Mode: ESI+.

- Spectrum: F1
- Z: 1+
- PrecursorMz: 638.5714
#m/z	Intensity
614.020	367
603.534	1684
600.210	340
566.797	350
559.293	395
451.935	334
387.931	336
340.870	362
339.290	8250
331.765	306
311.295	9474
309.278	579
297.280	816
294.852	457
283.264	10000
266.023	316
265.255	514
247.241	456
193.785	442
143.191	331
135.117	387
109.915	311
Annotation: Lipid: DG 18:1_18:1 (C39H72O5, [M+NH4]+). Chain lengths come from the fragments; sn-positions and double-bond positions are open. Retention 23.4 min.
Annotated peaks: 247.241: C18H31+ | 283.264: C18H35O2+ | 297.280: C19H37O2+ | 309.278: C20H37O2+ | 311.295: C20H39O2+ | 339.290: C21H39O3+ | 603.534: C39H71O4+

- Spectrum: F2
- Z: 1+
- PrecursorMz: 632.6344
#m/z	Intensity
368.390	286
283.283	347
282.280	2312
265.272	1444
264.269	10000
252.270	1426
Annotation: Cer 18:1;O2/24:0, C42H83NO3, [M+H-H2O]+; ceramide by its class-specific fragments. Double-bond positions are not determined. Retention 25.3 min.
Annotated peaks: 252.270: C17H34N+ | 264.269: C18H34N+ | 282.280: C18H36NO+

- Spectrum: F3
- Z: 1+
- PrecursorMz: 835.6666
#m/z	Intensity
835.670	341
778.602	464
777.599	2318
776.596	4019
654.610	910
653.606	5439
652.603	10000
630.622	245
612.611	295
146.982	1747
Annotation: [M+Na]+ of SM 42:2;O2, C47H93N2O6P. Confidence 1.00. Retention 23.1 min.
Annotated peaks: 146.982: C2H5NaO4P+ | 776.596: C44H84NNaO6P+ | 835.670: C47H93N2NaO6P+ (precursor)

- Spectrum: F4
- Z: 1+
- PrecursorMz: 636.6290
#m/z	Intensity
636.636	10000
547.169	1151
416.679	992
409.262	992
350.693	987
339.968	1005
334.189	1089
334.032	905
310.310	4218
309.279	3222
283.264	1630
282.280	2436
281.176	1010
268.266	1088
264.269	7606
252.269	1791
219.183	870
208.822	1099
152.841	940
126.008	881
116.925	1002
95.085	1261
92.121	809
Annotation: Head-group and chain ions give ceramide: Cer 18:1;O2/23:0, C41H81NO3, [M+H]+. Double-bond positions are not determined. Retention 24.9 min.
Annotated peaks: 95.085: C7H11+ | 252.269: C17H34N+ | 264.269: C18H34N+ | 282.280: C18H36NO+ | 283.264: C18H35O2+ | 309.279: C20H37O2+ | 310.310: C20H40NO+ | 636.636: C41H82NO3+ (precursor)

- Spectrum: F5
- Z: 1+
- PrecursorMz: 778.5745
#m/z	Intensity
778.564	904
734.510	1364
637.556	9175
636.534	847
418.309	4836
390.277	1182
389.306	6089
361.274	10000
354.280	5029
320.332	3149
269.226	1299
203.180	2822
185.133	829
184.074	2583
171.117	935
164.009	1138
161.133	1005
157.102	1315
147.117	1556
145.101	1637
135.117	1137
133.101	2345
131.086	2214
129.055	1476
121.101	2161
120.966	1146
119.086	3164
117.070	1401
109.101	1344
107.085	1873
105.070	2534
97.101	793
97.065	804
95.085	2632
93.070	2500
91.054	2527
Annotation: The ion is C45H81NO7P+. Class: Glycerophospholipids. Confidence 1.00. Retention 21.8 min.
Annotated peaks: 91.054: C7H7+ | 93.070: C7H9+ | 95.085: C7H11+ | 97.065: C6H9O+ | 97.101: C7H13+ | 105.070: C8H9+ | 107.085: C8H11+ | 109.101: C8H13+ | 117.070: C9H9+ | 119.086: C9H11+ | 121.101: C9H13+ | 129.055: C6H9O3+ | 131.086: C10H11+ | 133.101: C10H13+ | 135.117: C10H15+ | 145.101: C11H13+ | 147.117: C11H15+ | 157.102: C12H13+ | 161.133: C12H17+ | 171.117: C13H15+ | 184.074: C5H15NO4P+ | 185.133: C14H17+ | 203.180: C15H23+ | 269.226: C20H29+ | 320.332: C22H42N+ | 354.280: C24H36NO+ | 361.274: C23H37O3+ | 389.306: C25H41O3+ | 390.277: C20H41NO4P+ | 637.556: C43H73O3+ | 734.510: C42H73NO7P+

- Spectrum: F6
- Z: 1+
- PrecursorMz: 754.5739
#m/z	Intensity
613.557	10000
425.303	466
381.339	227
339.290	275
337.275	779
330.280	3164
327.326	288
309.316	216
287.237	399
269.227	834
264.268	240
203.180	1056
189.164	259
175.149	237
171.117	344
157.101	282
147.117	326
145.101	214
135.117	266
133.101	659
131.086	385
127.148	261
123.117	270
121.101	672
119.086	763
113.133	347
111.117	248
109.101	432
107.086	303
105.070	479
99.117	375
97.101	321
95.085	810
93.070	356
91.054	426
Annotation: [M+H]+ of PE O-38:4, C43H80NO7P. Confidence 0.95. Retention 22.1 min.
Annotated peaks: 91.054: C7H7+ | 95.085: C7H11+ | 105.070: C8H9+ | 109.101: C8H13+ | 119.086: C9H11+ | 121.101: C9H13+ | 133.101: C10H13+ | 203.180: C15H23+ | 269.227: C20H29+ | 330.280: C22H36NO+ | 337.275: C21H37O3+ | 425.303: C21H46O6P+ | 613.557: C41H73O3+

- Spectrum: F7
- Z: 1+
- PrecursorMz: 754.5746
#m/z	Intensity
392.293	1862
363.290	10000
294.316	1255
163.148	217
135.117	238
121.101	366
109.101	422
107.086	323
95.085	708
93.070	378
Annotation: The ion is C43H81NO7P+. Class: Glycerophospholipids. Confidence 1.00. Retention 22.4 min.
Annotated peaks: 95.085: C7H11+ | 109.101: C8H13+ | 294.316: C20H40N+ | 363.290: C23H39O3+ | 392.293: C20H43NO4P+

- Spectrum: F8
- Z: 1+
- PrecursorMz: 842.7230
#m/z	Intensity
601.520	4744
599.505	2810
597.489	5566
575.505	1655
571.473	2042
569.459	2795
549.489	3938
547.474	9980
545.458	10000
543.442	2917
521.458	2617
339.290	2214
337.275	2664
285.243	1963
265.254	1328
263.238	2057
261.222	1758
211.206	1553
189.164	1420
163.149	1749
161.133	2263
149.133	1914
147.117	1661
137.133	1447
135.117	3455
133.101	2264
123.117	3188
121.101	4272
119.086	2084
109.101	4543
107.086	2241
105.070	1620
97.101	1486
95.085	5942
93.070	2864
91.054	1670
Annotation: Level 3: TG 50:5 | C53H92O6 | [M+NH4]+. Sum composition; the individual chains are not resolved. Retention 26.5 min.
Annotated peaks: 91.054: C7H7+ | 93.070: C7H9+ | 95.085: C7H11+ | 97.101: C7H13+ | 105.070: C8H9+ | 107.086: C8H11+ | 109.101: C8H13+ | 119.086: C9H11+ | 121.101: C9H13+ | 123.117: C9H15+ | 133.101: C10H13+ | 135.117: C10H15+ | 137.133: C10H17+ | 147.117: C11H15+ | 149.133: C11H17+ | 161.133: C12H17+ | 163.149: C12H19+ | 189.164: C14H21+ | 211.206: C14H27O+ | 261.222: C18H29O+ | 263.238: C18H31O+ | 265.254: C18H33O+ | 285.243: C17H33O3+ | 337.275: C21H37O3+ | 339.290: C21H39O3+ | 521.458: C33H61O4+ | 543.442: C35H59O4+ | 545.458: C35H61O4+ | 547.474: C35H63O4+ | 549.489: C35H65O4+ | 569.459: C37H61O4+ | 571.473: C37H63O4+ | 575.505: C37H67O4+ | 597.489: C39H65O4+ | 599.505: C39H67O4+ | 601.520: C39H69O4+

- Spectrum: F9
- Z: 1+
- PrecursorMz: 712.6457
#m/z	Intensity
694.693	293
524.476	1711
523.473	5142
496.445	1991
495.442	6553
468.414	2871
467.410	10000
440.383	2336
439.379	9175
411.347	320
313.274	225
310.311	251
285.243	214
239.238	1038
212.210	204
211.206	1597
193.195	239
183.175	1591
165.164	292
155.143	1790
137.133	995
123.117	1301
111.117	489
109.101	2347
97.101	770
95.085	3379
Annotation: Lipid: TG 40:0 (C43H82O6, [M+NH4]+). Only the total of carbons and double bonds is known. Retention 26.0 min.
Annotated peaks: 95.085: C7H11+ | 97.101: C7H13+ | 109.101: C8H13+ | 111.117: C8H15+ | 123.117: C9H15+ | 137.133: C10H17+ | 155.143: C10H19O+ | 183.175: C12H23O+ | 211.206: C14H27O+ | 239.238: C16H31O+ | 439.379: C27H51O4+ | 467.410: C29H55O4+ | 495.442: C31H59O4+ | 523.473: C33H63O4+

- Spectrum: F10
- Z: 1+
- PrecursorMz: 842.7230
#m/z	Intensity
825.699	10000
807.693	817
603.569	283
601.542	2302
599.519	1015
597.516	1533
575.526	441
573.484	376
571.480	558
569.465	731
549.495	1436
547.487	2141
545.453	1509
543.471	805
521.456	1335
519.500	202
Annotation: C53H96NO6+; most likely C53H92O6 as [M+NH4]+. No structure assigned. Class: Glycerolipids. Confidence 1.00. Retention 26.5 min.
Annotated peaks: 521.456: C33H61O4+ | 575.526: C34H71O6+ | 601.542: C36H73O6+ | 825.699: C53H93O6+

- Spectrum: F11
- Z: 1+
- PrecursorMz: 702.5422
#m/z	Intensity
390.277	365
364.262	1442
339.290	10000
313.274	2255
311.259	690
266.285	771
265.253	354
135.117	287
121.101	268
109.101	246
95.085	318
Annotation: C39H77NO7P+; most likely C39H76NO7P as [M+H]+. No structure assigned. Class: Glycerophospholipids. Confidence 0.99. Retention 21.8 min.
Annotated peaks: 266.285: C18H36N+ | 311.259: C19H35O3+ | 313.274: C19H37O3+ | 339.290: C21H39O3+ | 364.262: C18H39NO4P+

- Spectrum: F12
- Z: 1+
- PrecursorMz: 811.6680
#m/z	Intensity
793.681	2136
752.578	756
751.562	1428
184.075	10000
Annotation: [M+H]+ of SM 42:3;O2, C47H91N2O6P (rule-based lipid annotation). Retention 22.2 min.

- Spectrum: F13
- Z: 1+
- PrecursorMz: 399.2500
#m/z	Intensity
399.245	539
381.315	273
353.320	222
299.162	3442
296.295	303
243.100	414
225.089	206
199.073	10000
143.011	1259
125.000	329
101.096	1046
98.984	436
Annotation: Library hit: Tri(butoxyethyl)phosphate; C18H39O7P; [M+H]+; C(COCCCC)OP(=O)(OCCOCCCC)OCCOCCCC. A positional isomer or stereoisomer could give the same spectrum. Belongs to Organic acids and derivatives > Organic phosphoric acids and derivatives. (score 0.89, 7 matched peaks). Retention 25.9 min.
Annotated peaks: 98.984: H4O4P+ | 101.096: C6H13O+ | 125.000: C2H6O4P+ | 143.011: C2H8O5P+ | 199.073: C6H16O5P+ | 225.089: C8H18O5P+ | 243.100: C8H20O6P+ | 299.162: C12H28O6P+

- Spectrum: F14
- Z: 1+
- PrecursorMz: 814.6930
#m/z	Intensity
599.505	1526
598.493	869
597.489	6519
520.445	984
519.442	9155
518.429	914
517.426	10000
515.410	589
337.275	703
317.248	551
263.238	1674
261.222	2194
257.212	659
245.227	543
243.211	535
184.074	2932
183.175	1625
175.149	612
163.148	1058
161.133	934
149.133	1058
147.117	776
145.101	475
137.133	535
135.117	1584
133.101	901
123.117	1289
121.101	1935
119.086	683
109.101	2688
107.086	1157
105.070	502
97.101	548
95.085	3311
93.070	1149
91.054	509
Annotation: triacylglycerol; TG 48:5; C51H88O6; [M+NH4]+. Sum composition; the individual chains are not resolved. Retention 25.7 min.
Annotated peaks: 91.054: C7H7+ | 93.070: C7H9+ | 95.085: C7H11+ | 97.101: C7H13+ | 105.070: C8H9+ | 107.086: C8H11+ | 109.101: C8H13+ | 119.086: C9H11+ | 121.101: C9H13+ | 123.117: C9H15+ | 133.101: C10H13+ | 135.117: C10H15+ | 137.133: C10H17+ | 145.101: C11H13+ | 147.117: C11H15+ | 149.133: C11H17+ | 161.133: C12H17+ | 163.148: C12H19+ | 175.149: C13H19+ | 183.175: C12H23O+ | 243.211: C18H27+ | 245.227: C18H29+ | 257.212: C15H29O3+ | 261.222: C18H29O+ | 263.238: C18H31O+ | 317.248: C21H33O2+ | 337.275: C21H37O3+ | 515.410: C33H55O4+ | 517.426: C33H57O4+ | 519.442: C33H59O4+ | 597.489: C39H65O4+ | 599.505: C39H67O4+

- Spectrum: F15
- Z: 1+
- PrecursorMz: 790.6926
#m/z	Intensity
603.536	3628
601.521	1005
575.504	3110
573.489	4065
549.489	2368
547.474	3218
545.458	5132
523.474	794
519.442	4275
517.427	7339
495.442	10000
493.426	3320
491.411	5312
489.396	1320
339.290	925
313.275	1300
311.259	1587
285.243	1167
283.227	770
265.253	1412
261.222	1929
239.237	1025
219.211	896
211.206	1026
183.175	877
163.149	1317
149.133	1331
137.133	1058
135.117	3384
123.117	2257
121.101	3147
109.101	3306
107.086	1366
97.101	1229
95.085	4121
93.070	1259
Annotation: [M+NH4]+ of TG 46:3, C49H88O6 (rule-based lipid annotation). Sum composition; the individual chains are not resolved. Retention 26.3 min.
Annotated peaks: 93.070: C7H9+ | 95.085: C7H11+ | 97.101: C7H13+ | 107.086: C8H11+ | 109.101: C8H13+ | 121.101: C9H13+ | 123.117: C9H15+ | 135.117: C10H15+ | 137.133: C10H17+ | 149.133: C11H17+ | 163.149: C12H19+ | 183.175: C12H23O+ | 211.206: C14H27O+ | 219.211: C16H27+ | 239.237: C16H31O+ | 261.222: C18H29O+ | 265.253: C18H33O+ | 283.227: C17H31O3+ | 285.243: C17H33O3+ | 311.259: C19H35O3+ | 313.275: C19H37O3+ | 339.290: C21H39O3+ | 489.396: C31H53O4+ | 491.411: C31H55O4+ | 493.426: C31H57O4+ | 495.442: C31H59O4+ | 517.427: C33H57O4+ | 519.442: C33H59O4+ | 523.474: C33H63O4+ | 545.458: C35H61O4+ | 547.474: C35H63O4+ | 549.489: C35H65O4+ | 573.489: C37H65O4+ | 575.504: C37H67O4+ | 601.521: C39H69O4+ | 603.536: C39H71O4+

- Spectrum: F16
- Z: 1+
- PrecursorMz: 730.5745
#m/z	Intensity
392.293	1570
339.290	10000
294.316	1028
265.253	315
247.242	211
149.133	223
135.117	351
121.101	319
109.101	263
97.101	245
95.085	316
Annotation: The ion is C41H81NO7P+. Class: Glycerophospholipids. Confidence 1.00. Retention 23.0 min.
Annotated peaks: 294.316: C20H40N+ | 339.290: C21H39O3+

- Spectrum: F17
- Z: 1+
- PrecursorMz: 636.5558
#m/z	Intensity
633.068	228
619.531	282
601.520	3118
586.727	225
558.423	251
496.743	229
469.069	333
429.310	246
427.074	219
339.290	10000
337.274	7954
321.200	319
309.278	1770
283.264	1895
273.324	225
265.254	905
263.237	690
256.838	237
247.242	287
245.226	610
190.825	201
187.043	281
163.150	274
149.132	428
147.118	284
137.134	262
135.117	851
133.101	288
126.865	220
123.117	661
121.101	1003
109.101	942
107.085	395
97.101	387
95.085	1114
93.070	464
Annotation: DG 18:1_18:2, C39H70O5, [M+NH4]+; diacylglycerol by its class-specific fragments. Retention 22.5 min.
Annotated peaks: 93.070: C7H9+ | 95.085: C7H11+ | 109.101: C8H13+ | 121.101: C9H13+ | 123.117: C9H15+ | 135.117: C10H15+ | 149.132: C11H17+ | 245.226: C18H29+ | 263.237: C18H31O+ | 283.264: C18H35O2+ | 309.278: C20H37O2+ | 337.274: C21H37O3+ | 339.290: C21H39O3+ | 601.520: C39H69O4+

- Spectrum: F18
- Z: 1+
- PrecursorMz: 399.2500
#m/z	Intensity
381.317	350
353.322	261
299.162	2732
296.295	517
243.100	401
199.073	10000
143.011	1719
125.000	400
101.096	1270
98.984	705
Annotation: Putatively Tri(butoxyethyl)phosphate (C18H39O7P, [M+H]+): CCCCOCCOP(=O)(OCCOCCCC)OCCOCCCC No standard was run, so an isomer is possible. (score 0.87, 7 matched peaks). Retention 26.2 min.
Annotated peaks: 98.984: H4O4P+ | 101.096: C6H13O+ | 125.000: C2H6O4P+ | 143.011: C2H8O5P+ | 199.073: C6H16O5P+ | 243.100: C8H20O6P+ | 299.162: C12H28O6P+

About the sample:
Organism or sample type: Homo sapiens
Mass spectrometer: LTQ Velos ETD
Preparation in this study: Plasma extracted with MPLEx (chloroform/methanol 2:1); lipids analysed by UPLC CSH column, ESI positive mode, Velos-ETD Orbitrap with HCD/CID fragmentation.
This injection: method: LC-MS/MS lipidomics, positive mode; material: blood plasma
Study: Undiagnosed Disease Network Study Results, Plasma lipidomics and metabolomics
